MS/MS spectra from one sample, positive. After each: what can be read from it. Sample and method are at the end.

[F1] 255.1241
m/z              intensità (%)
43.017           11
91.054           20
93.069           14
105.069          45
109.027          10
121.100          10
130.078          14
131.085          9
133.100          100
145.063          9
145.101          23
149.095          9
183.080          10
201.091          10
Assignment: C13H19O5+; most likely C13H18O5 as [M+H]+. No structure assigned. Retention time: 3.3 min.
Assigned peaks: 43.017: C2H3O+ | 91.054: C7H7+ loss of C6H12O5 | 93.069: C7H9+ loss of C6H10O5 | 105.069: C8H9+ loss of C5H10O5 | 109.027: C6H5O2+ loss of C7H14O3 | 121.100: C9H13+ loss of C4H6O5 | 130.078: C10H10+• | 131.085: C10H11+ loss of C3H8O5 | 133.100: C10H13+ loss of C3H6O5 | 145.063: C10H9O+ loss of C3H10O4 | 145.101: C11H13+ loss of C2H6O5 | 149.095: C10H13O+ loss of C3H6O4 | 183.080: C13H11O+ loss of H8O4 | 201.091: C13H13O2+ loss of 3 H2O

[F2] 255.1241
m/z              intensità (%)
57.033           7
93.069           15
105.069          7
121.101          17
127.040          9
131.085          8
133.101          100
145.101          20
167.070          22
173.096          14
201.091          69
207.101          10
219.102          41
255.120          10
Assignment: C13H19O5+; most likely C13H18O5 as [M+H]+. No structure assigned. Retention time: 3.2 min.
Assigned peaks: 57.033: C3H5O+ loss of C10H14O4 | 93.069: C7H9+ loss of C6H10O5 | 105.069: C8H9+ loss of C5H10O5 | 121.101: C9H13+ loss of C4H6O5 | 131.085: C10H11+ loss of C3H8O5 | 133.101: C10H13+ loss of C3H6O5 | 145.101: C11H13+ loss of C2H6O5 | 167.070: C9H11O3+ loss of C4H8O2 | 173.096: C12H13O+ loss of CH6O4 | 201.091: C13H13O2+ loss of 3 H2O | 207.101: C12H15O3+ loss of CH4O2 | 219.102: C13H15O3+ loss of 2 H2O | 255.120: C13H19O5+ precursor

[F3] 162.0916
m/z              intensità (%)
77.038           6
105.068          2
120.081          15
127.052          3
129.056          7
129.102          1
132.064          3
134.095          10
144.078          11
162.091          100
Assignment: C10H12NO+; most likely C10H11NO as [M+H]+. No structure assigned. Retention time: 3.4 min.
Candidates for C10H11NO [M+H]+, with the chance of each: 2,5-dimethyl-4H-3,1-benzoxazine, CC1=Nc2cccc(C)c2CO1, p=11% | 3,4-dihydro-4-[(5-methyl-2-furanyl)methylene]-2H-pyrrole, Cc1ccc(C=C2C=NCC2)o1, p=7% | C=C(C)c1ccnc(C(C)=O)c1, p=6% | 3-methyl-7,8-dihydro-6H-quinolin-5-one, Cc1cnc2c(c1)C(=O)CCC2, p=3% | something else, p=73%
Assigned peaks: 77.038: C6H5+ loss of C4H7NO | 120.081: C8H10N+ loss of C2H2O | 129.056: C9H7N+• | 134.095: C9H12N+ loss of CO | 162.091: C10H12NO+ precursor

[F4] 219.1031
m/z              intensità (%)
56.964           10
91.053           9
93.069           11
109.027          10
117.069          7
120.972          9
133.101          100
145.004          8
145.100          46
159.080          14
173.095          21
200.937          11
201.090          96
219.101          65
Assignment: The ion is C13H15O3+. Retention time: 3.2 min.
Assigned peaks: 91.053: C7H7+ loss of C6H8O3 | 93.069: C7H9+ loss of C6H6O3 | 109.027: C6H5O2+ loss of C7H10O | 117.069: C9H9+ loss of C4H6O3 | 133.101: C10H13+ loss of C3H2O3 | 145.100: C11H13+ loss of C2H2O3 | 159.080: C11H11O+ loss of C2H4O2 | 173.095: C12H13O+ loss of CH2O2 | 201.090: C13H13O2+ loss of H2O | 219.101: C13H15O3+ precursor

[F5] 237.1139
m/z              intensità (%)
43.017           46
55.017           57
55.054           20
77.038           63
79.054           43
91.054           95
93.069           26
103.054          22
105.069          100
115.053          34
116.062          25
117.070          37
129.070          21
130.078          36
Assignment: C13H17O4+; most likely C13H16O4 as [M+H]+. No structure assigned. Retention time: 3.1 min.
Assigned peaks: 43.017: C2H3O+ loss of C11H14O3 | 55.017: C3H3O+ loss of C10H14O3 | 55.054: C4H7+ loss of C9H10O4 | 77.038: C6H5+ loss of C7H12O4 | 79.054: C6H7+ loss of C7H10O4 | 91.054: C7H7+ loss of C6H10O4 | 93.069: C7H9+ loss of C6H8O4 | 103.054: C8H7+ loss of C5H10O4 | 105.069: C8H9+ loss of C5H8O4 | 115.053: C9H7+ loss of C4H10O4 | 116.062: C9H8+• | 117.070: C9H9+ loss of C4H8O4 | 129.070: C10H9+ loss of C3H8O4 | 130.078: C10H10+•

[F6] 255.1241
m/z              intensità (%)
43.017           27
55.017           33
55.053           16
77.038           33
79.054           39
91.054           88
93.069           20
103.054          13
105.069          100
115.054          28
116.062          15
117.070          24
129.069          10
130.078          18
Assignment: C13H19O5+; most likely C13H18O5 as [M+H]+. No structure assigned. Retention time: 3.2 min.
Assigned peaks: 43.017: C2H3O+ | 55.017: C3H3O+ | 55.053: C4H7+ | 77.038: C6H5+ loss of C7H14O5 | 79.054: C6H7+ loss of C7H12O5 | 91.054: C7H7+ loss of C6H12O5 | 93.069: C7H9+ loss of C6H10O5 | 103.054: C8H7+ loss of C5H12O5 | 105.069: C8H9+ loss of C5H10O5 | 115.054: C9H7+ loss of C4H12O5 | 116.062: C9H8+• | 117.070: C9H9+ loss of C4H10O5 | 129.069: C10H9+ loss of C3H10O5 | 130.078: C10H10+•

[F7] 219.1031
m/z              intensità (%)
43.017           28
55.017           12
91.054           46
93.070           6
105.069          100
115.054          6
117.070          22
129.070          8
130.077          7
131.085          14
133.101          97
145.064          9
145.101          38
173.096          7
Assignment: The ion is C13H15O3+. Retention time: 3.1 min.
Assigned peaks: 43.017: C2H3O+ loss of C11H12O2 | 55.017: C3H3O+ loss of C10H12O2 | 91.054: C7H7+ loss of C6H8O3 | 93.070: C7H9+ loss of C6H6O3 | 105.069: C8H9+ loss of C5H6O3 | 115.054: C9H7+ loss of C4H8O3 | 117.070: C9H9+ loss of C4H6O3 | 129.070: C10H9+ loss of C3H6O3 | 131.085: C10H11+ loss of C3H4O3 | 133.101: C10H13+ loss of C3H2O3 | 145.064: C10H9O+ loss of C3H6O2 | 145.101: C11H13+ loss of C2H2O3 | 173.096: C12H13O+ loss of CH2O2

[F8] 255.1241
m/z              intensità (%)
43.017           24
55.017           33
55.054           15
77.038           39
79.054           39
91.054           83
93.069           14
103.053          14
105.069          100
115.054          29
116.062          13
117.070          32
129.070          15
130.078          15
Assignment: C13H19O5+; most likely C13H18O5 as [M+H]+. No structure assigned. Retention time: 3.1 min.
Assigned peaks: 43.017: C2H3O+ | 55.017: C3H3O+ | 55.054: C4H7+ | 77.038: C6H5+ loss of C7H14O5 | 79.054: C6H7+ loss of C7H12O5 | 91.054: C7H7+ loss of C6H12O5 | 93.069: C7H9+ loss of C6H10O5 | 103.053: C8H7+ loss of C5H12O5 | 105.069: C8H9+ loss of C5H10O5 | 115.054: C9H7+ loss of C4H12O5 | 116.062: C9H8+• | 117.070: C9H9+ loss of C4H10O5 | 129.070: C10H9+ loss of C3H10O5 | 130.078: C10H10+•

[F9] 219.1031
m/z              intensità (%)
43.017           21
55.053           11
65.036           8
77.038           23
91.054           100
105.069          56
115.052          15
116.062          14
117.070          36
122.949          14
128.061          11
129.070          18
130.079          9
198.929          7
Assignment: The ion is C13H15O3+. Retention time: 3.2 min.
Assigned peaks: 43.017: C2H3O+ loss of C11H12O2 | 55.053: C4H7+ loss of C9H8O3 | 77.038: C6H5+ loss of C7H10O3 | 91.054: C7H7+ loss of C6H8O3 | 105.069: C8H9+ loss of C5H6O3 | 116.062: C9H8+• | 117.070: C9H9+ loss of C4H6O3 | 128.061: C10H8+• | 129.070: C10H9+ loss of C3H6O3

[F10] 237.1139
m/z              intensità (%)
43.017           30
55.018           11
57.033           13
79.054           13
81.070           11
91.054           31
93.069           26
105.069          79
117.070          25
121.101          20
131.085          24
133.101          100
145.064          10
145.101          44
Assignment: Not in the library, but it fragments like Deoxyartemisinin (CC1CCC2C(C)C(=O)OC3OC4(C)CCC1C32O4) offset by -30.0470 = -C2H6. So [M+H]+ of C13H16O4. The link is tentative. Retention time: 3.1 min.
Assigned peaks: 43.017: C2H3O+ loss of C11H14O3 | 55.018: C3H3O+ loss of C10H14O3 | 79.054: C6H7+ loss of C7H10O4 | 81.070: C6H9+ loss of C7H8O4 | 91.054: C7H7+ loss of C6H10O4 | 93.069: C7H9+ loss of C6H8O4 | 105.069: C8H9+ loss of C5H8O4 | 117.070: C9H9+ loss of C4H8O4 | 121.101: C9H13+ loss of C4H4O4 | 131.085: C10H11+ loss of C3H6O4 | 133.101: C10H13+ loss of C3H4O4 | 145.101: C11H13+ loss of C2H4O4

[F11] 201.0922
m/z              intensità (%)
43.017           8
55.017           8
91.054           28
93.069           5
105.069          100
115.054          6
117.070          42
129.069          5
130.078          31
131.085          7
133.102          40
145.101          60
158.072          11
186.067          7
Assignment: The ion is C13H13O2+. Retention time: 3.1 min.
Assigned peaks: 43.017: C2H3O+ loss of C11H10O | 55.017: C3H3O+ loss of C10H10O | 91.054: C7H7+ loss of C6H6O2 | 93.069: C7H9+ loss of C6H4O2 | 105.069: C8H9+ loss of C5H4O2 | 115.054: C9H7+ loss of C4H6O2 | 117.070: C9H9+ loss of C4H4O2 | 129.069: C10H9+ loss of C3H4O2 | 130.078: C10H10+• | 131.085: C10H11+ loss of C3H2O2 | 145.101: C11H13+ loss of C2O2 | 158.072: C11H10O+•

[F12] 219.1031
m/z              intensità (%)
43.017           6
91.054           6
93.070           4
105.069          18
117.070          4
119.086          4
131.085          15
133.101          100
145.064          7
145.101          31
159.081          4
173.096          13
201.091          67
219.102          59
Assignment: The ion is C13H15O3+. Retention time: 3.1 min.
Assigned peaks: 43.017: C2H3O+ loss of C11H12O2 | 91.054: C7H7+ loss of C6H8O3 | 93.070: C7H9+ loss of C6H6O3 | 105.069: C8H9+ loss of C5H6O3 | 117.070: C9H9+ loss of C4H6O3 | 131.085: C10H11+ loss of C3H4O3 | 133.101: C10H13+ loss of C3H2O3 | 145.064: C10H9O+ loss of C3H6O2 | 145.101: C11H13+ loss of C2H2O3 | 159.081: C11H11O+ loss of C2H4O2 | 173.096: C12H13O+ loss of CH2O2 | 201.091: C13H13O2+ loss of H2O | 219.102: C13H15O3+ precursor

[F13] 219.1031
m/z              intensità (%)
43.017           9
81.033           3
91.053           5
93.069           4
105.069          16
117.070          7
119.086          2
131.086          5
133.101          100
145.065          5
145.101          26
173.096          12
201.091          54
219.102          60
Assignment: The ion is C13H15O3+. Retention time: 3.1 min.
Assigned peaks: 43.017: C2H3O+ loss of C11H12O2 | 91.053: C7H7+ loss of C6H8O3 | 93.069: C7H9+ loss of C6H6O3 | 105.069: C8H9+ loss of C5H6O3 | 117.070: C9H9+ loss of C4H6O3 | 131.086: C10H11+ loss of C3H4O3 | 133.101: C10H13+ loss of C3H2O3 | 145.065: C10H9O+ loss of C3H6O2 | 145.101: C11H13+ loss of C2H2O3 | 173.096: C12H13O+ loss of CH2O2 | 201.091: C13H13O2+ loss of H2O | 219.102: C13H15O3+ precursor

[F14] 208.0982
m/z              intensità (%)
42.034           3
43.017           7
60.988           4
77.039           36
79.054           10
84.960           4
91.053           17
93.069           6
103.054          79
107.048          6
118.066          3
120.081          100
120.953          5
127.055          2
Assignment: C11H13NO3, seen as [M+H]+. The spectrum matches N-acetylphenylalanine, CC(=O)NC(Cc1ccccc1)C(=O)O (MSI level 2). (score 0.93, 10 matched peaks). Retention time: 3.3 min.
Assigned peaks: 42.034: C2H4N+ loss of C9H10O3 | 43.017: C2H3O+ loss of C9H11NO2 | 77.039: C6H5+ phenyl | 79.054: C6H7+ from *c1ccccc1 | 91.053: C7H7+ benzyl/tropylium | 93.069: C7H9+ from *Cc1ccccc1 | 103.054: C8H7+ loss of C3H7NO3 | 107.048: C7H7O+ loss of C4H7NO2 | 120.081: C8H10N+ phenylalanine immonium

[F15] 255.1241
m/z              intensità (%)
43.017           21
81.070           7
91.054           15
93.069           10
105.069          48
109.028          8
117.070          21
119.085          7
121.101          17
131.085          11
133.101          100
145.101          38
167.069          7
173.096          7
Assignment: C13H19O5+; most likely C13H18O5 as [M+H]+. No structure assigned. Retention time: 3.2 min.
Assigned peaks: 43.017: C2H3O+ | 81.070: C6H9+ loss of C7H10O5 | 91.054: C7H7+ loss of C6H12O5 | 93.069: C7H9+ loss of C6H10O5 | 105.069: C8H9+ loss of C5H10O5 | 109.028: C6H5O2+ loss of C7H14O3 | 117.070: C9H9+ loss of C4H10O5 | 119.085: C9H11+ loss of C4H8O5 | 121.101: C9H13+ loss of C4H6O5 | 131.085: C10H11+ loss of C3H8O5 | 133.101: C10H13+ loss of C3H6O5 | 145.101: C11H13+ loss of C2H6O5 | 167.069: C9H11O3+ loss of C4H8O2 | 173.096: C12H13O+ loss of CH6O4

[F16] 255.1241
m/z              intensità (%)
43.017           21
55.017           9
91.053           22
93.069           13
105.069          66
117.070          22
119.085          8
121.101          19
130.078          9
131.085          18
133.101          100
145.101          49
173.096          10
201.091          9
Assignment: C13H19O5+; most likely C13H18O5 as [M+H]+. No structure assigned. Retention time: 3.1 min.
Assigned peaks: 43.017: C2H3O+ | 55.017: C3H3O+ | 91.053: C7H7+ loss of C6H12O5 | 93.069: C7H9+ loss of C6H10O5 | 105.069: C8H9+ loss of C5H10O5 | 117.070: C9H9+ loss of C4H10O5 | 119.085: C9H11+ loss of C4H8O5 | 121.101: C9H13+ loss of C4H6O5 | 131.085: C10H11+ loss of C3H8O5 | 133.101: C10H13+ loss of C3H6O5 | 145.101: C11H13+ loss of C2H6O5 | 173.096: C12H13O+ loss of CH6O4 | 201.091: C13H13O2+ loss of 3 H2O

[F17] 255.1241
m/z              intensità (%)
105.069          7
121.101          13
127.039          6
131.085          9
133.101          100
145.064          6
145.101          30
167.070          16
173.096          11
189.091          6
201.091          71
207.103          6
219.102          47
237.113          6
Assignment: C13H19O5+; most likely C13H18O5 as [M+H]+. No structure assigned. Retention time: 3.2 min.
Assigned peaks: 105.069: C8H9+ loss of C5H10O5 | 121.101: C9H13+ loss of C4H6O5 | 127.039: C6H7O3+ loss of C7H12O2 | 131.085: C10H11+ loss of C3H8O5 | 133.101: C10H13+ loss of C3H6O5 | 145.064: C10H9O+ loss of C3H10O4 | 145.101: C11H13+ loss of C2H6O5 | 167.070: C9H11O3+ loss of C4H8O2 | 173.096: C12H13O+ loss of CH6O4 | 189.091: C12H13O2+ loss of CH6O3 | 201.091: C13H13O2+ loss of 3 H2O | 219.102: C13H15O3+ loss of 2 H2O

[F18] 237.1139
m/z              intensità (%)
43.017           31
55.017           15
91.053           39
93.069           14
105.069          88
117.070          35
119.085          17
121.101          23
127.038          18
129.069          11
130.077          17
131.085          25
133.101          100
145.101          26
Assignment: C13H17O4+; most likely C13H16O4 as [M+H]+. No structure assigned. Retention time: 3.1 min.
Assigned peaks: 43.017: C2H3O+ loss of C11H14O3 | 55.017: C3H3O+ loss of C10H14O3 | 91.053: C7H7+ loss of C6H10O4 | 93.069: C7H9+ loss of C6H8O4 | 105.069: C8H9+ loss of C5H8O4 | 117.070: C9H9+ loss of C4H8O4 | 119.085: C9H11+ loss of C4H6O4 | 121.101: C9H13+ loss of C4H4O4 | 127.038: C6H7O3+ loss of C7H10O | 129.069: C10H9+ loss of C3H8O4 | 130.077: C10H10+• | 131.085: C10H11+ loss of C3H6O4 | 133.101: C10H13+ loss of C3H4O4 | 145.101: C11H13+ loss of C2H4O4

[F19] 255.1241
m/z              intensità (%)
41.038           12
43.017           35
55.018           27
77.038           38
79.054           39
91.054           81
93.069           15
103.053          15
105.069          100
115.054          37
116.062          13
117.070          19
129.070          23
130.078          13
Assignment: C13H19O5+; most likely C13H18O5 as [M+H]+. No structure assigned. Retention time: 3.2 min.
Assigned peaks: 41.038: C3H5+ | 43.017: C2H3O+ | 55.018: C3H3O+ | 77.038: C6H5+ loss of C7H14O5 | 79.054: C6H7+ loss of C7H12O5 | 91.054: C7H7+ loss of C6H12O5 | 93.069: C7H9+ loss of C6H10O5 | 103.053: C8H7+ loss of C5H12O5 | 105.069: C8H9+ loss of C5H10O5 | 115.054: C9H7+ loss of C4H12O5 | 116.062: C9H8+• | 117.070: C9H9+ loss of C4H10O5 | 129.070: C10H9+ loss of C3H10O5 | 130.078: C10H10+•

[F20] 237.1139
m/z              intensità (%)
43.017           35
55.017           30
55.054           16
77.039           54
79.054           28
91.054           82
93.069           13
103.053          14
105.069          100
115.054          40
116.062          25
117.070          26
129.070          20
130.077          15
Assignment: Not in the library, but it fragments like 3-methylidene-4-[(E)-3-methyl-4-(4-methyl-5-oxooxolan-2-yl)but-2-enyl]oxolan-2-one (C=C1C(=O)OCC1CC=C(C)CC1CC(C)C(=O)O1) offset by -28.0313 = -C2H4. Formula C13H16O4, [M+H]+. Treat the relationship as a lead only. Retention time: 3.1 min.
Assigned peaks: 43.017: C2H3O+ loss of C11H14O3 | 55.054: C4H7+ loss of C9H10O4 | 77.039: C6H5+ loss of C7H12O4 | 79.054: C6H7+ loss of C7H10O4 | 91.054: C7H7+ loss of C6H10O4 | 93.069: C7H9+ loss of C6H8O4 | 103.053: C8H7+ loss of C5H10O4 | 105.069: C8H9+ loss of C5H8O4 | 115.054: C9H7+ loss of C4H10O4 | 116.062: C9H8+• | 117.070: C9H9+ loss of C4H8O4 | 129.070: C10H9+ loss of C3H8O4 | 130.077: C10H10+•

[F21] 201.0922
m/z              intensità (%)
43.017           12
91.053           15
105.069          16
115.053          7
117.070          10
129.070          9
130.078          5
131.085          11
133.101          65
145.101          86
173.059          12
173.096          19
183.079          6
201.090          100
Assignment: Tentative composition C13H13O2+. Another ion of the same compound would help confirm this. Retention time: 3.1 min.
Assigned peaks: 43.017: C2H3O+ loss of C11H10O | 91.053: C7H7+ loss of C6H6O2 | 105.069: C8H9+ loss of C5H4O2 | 115.053: C9H7+ loss of C4H6O2 | 117.070: C9H9+ loss of C4H4O2 | 129.070: C10H9+ loss of C3H4O2 | 131.085: C10H11+ loss of C3H2O2 | 145.101: C11H13+ loss of C2O2 | 173.059: C11H9O2+ loss of C2H4 | 173.096: C12H13O+ loss of CO | 183.079: C13H11O+ loss of H2O | 201.090: C13H13O2+ precursor

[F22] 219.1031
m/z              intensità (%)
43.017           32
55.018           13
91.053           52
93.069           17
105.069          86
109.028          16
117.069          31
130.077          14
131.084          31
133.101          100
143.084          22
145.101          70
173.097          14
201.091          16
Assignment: The ion is C13H15O3+. Retention time: 3.2 min.
Assigned peaks: 43.017: C2H3O+ loss of C11H12O2 | 55.018: C3H3O+ loss of C10H12O2 | 91.053: C7H7+ loss of C6H8O3 | 93.069: C7H9+ loss of C6H6O3 | 105.069: C8H9+ loss of C5H6O3 | 109.028: C6H5O2+ loss of C7H10O | 117.069: C9H9+ loss of C4H6O3 | 130.077: C10H10+• | 131.084: C10H11+ loss of C3H4O3 | 133.101: C10H13+ loss of C3H2O3 | 145.101: C11H13+ loss of C2H2O3 | 201.091: C13H13O2+ loss of H2O

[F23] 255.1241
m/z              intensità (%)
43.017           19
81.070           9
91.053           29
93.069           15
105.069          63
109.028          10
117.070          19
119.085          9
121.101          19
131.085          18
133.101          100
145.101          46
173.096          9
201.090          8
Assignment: C13H19O5+; most likely C13H18O5 as [M+H]+. No structure assigned. Retention time: 3.2 min.
Assigned peaks: 43.017: C2H3O+ | 81.070: C6H9+ loss of C7H10O5 | 91.053: C7H7+ loss of C6H12O5 | 93.069: C7H9+ loss of C6H10O5 | 105.069: C8H9+ loss of C5H10O5 | 109.028: C6H5O2+ loss of C7H14O3 | 117.070: C9H9+ loss of C4H10O5 | 119.085: C9H11+ loss of C4H8O5 | 121.101: C9H13+ loss of C4H6O5 | 131.085: C10H11+ loss of C3H8O5 | 133.101: C10H13+ loss of C3H6O5 | 145.101: C11H13+ loss of C2H6O5 | 173.096: C12H13O+ loss of CH6O4 | 201.090: C13H13O2+ loss of 3 H2O

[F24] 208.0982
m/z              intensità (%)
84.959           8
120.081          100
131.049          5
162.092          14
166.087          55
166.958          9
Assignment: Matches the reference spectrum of N-acetylphenylalanine. Formula C11H13NO3, ion [M+H]+, structure CC(=O)NC(Cc1ccccc1)C(=O)O. Belongs to Organic acids and derivatives > Carboxylic acids and derivatives. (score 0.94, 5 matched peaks). Retention time: 3.3 min.
Assigned peaks: 120.081: C8H10N+ phenylalanine immonium | 131.049: C9H7O+ loss of C2H7NO2 | 162.092: C10H12NO+ loss of CH2O2

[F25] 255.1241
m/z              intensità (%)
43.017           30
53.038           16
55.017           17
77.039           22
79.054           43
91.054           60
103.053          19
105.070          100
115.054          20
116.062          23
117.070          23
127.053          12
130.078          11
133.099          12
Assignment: C13H19O5+; most likely C13H18O5 as [M+H]+. No structure assigned. Retention time: 3.2 min.
Assigned peaks: 43.017: C2H3O+ | 53.038: C4H5+ | 55.017: C3H3O+ | 77.039: C6H5+ loss of C7H14O5 | 79.054: C6H7+ loss of C7H12O5 | 91.054: C7H7+ loss of C6H12O5 | 103.053: C8H7+ loss of C5H12O5 | 105.070: C8H9+ loss of C5H10O5 | 115.054: C9H7+ loss of C4H12O5 | 116.062: C9H8+• | 117.070: C9H9+ loss of C4H10O5 | 127.053: C10H7+ loss of C3H12O5 | 130.078: C10H10+•

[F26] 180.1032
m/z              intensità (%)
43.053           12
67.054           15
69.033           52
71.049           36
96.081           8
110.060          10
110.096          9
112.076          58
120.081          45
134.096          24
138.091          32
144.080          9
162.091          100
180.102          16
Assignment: C10H14NO2+; most likely C10H13NO2 as [M+H]+. No structure assigned. Retention time: 3.3 min.
Assigned peaks: 43.053: C3H7+ loss of C7H7NO2 | 67.054: C5H7+ loss of C5H7NO2 | 69.033: C4H5O+ loss of C6H9NO | 71.049: C4H7O+ loss of C6H7NO | 96.081: C6H10N+ loss of C4H4O2 | 110.060: C6H8NO+ loss of C4H6O | 110.096: C7H12N+ loss of C3H2O2 | 112.076: C6H10NO+ loss of C4H4O | 120.081: C8H10N+ loss of C2H4O2 | 134.096: C9H12N+ loss of CH2O2 | 138.091: C8H12NO+ loss of C2H2O | 144.080: C10H10N+ loss of 2 H2O | 162.091: C10H12NO+ loss of H2O | 180.102: C10H14NO2+ precursor

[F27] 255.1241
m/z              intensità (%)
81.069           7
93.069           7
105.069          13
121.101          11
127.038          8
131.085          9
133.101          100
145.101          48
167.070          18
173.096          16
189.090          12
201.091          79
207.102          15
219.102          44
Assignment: C13H19O5+; most likely C13H18O5 as [M+H]+. No structure assigned. Retention time: 3.2 min.
Assigned peaks: 81.069: C6H9+ loss of C7H10O5 | 93.069: C7H9+ loss of C6H10O5 | 105.069: C8H9+ loss of C5H10O5 | 121.101: C9H13+ loss of C4H6O5 | 127.038: C6H7O3+ loss of C7H12O2 | 131.085: C10H11+ loss of C3H8O5 | 133.101: C10H13+ loss of C3H6O5 | 145.101: C11H13+ loss of C2H6O5 | 167.070: C9H11O3+ loss of C4H8O2 | 173.096: C12H13O+ loss of CH6O4 | 189.090: C12H13O2+ loss of CH6O3 | 201.091: C13H13O2+ loss of 3 H2O | 207.102: C12H15O3+ loss of CH4O2 | 219.102: C13H15O3+ loss of 2 H2O

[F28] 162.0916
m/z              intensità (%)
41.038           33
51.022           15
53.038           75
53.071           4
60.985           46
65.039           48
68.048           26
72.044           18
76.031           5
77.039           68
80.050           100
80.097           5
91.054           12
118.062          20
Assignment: The ion is C10H12NO+. Retention time: 3.4 min.
Assigned peaks: 41.038: C3H5+ loss of C7H7NO | 53.038: C4H5+ loss of C6H7NO | 65.039: C5H5+ loss of C5H7NO | 72.044: C3H6NO+ loss of C7H6 | 77.039: C6H5+ loss of C4H7NO | 80.050: C5H6N+ loss of C5H6O | 91.054: C7H7+ loss of C3H5NO

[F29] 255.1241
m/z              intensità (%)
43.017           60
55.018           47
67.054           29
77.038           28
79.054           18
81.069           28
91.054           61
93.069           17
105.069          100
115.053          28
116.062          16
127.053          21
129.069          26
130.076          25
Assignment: C13H19O5+; most likely C13H18O5 as [M+H]+. No structure assigned. Retention time: 3.3 min.
Assigned peaks: 43.017: C2H3O+ | 55.018: C3H3O+ | 67.054: C5H7+ loss of C8H12O5 | 77.038: C6H5+ loss of C7H14O5 | 79.054: C6H7+ loss of C7H12O5 | 81.069: C6H9+ loss of C7H10O5 | 91.054: C7H7+ loss of C6H12O5 | 93.069: C7H9+ loss of C6H10O5 | 105.069: C8H9+ loss of C5H10O5 | 115.053: C9H7+ loss of C4H12O5 | 116.062: C9H8+• | 127.053: C10H7+ loss of C3H12O5 | 129.069: C10H9+ loss of C3H10O5

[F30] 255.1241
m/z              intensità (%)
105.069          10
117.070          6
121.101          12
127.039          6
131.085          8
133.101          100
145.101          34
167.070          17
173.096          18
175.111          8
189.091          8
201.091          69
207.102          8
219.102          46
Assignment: C13H19O5+; most likely C13H18O5 as [M+H]+. No structure assigned. Retention time: 3.1 min.
Assigned peaks: 105.069: C8H9+ loss of C5H10O5 | 117.070: C9H9+ loss of C4H10O5 | 121.101: C9H13+ loss of C4H6O5 | 127.039: C6H7O3+ loss of C7H12O2 | 131.085: C10H11+ loss of C3H8O5 | 133.101: C10H13+ loss of C3H6O5 | 145.101: C11H13+ loss of C2H6O5 | 167.070: C9H11O3+ loss of C4H8O2 | 173.096: C12H13O+ loss of CH6O4 | 175.111: C12H15O+ loss of CH4O4 | 189.091: C12H13O2+ loss of CH6O3 | 201.091: C13H13O2+ loss of 3 H2O | 219.102: C13H15O3+ loss of 2 H2O

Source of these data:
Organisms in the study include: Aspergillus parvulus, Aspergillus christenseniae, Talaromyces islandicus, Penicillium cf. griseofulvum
Mass spectrometer: 6545 Q-TOF LC/MS
Dataset: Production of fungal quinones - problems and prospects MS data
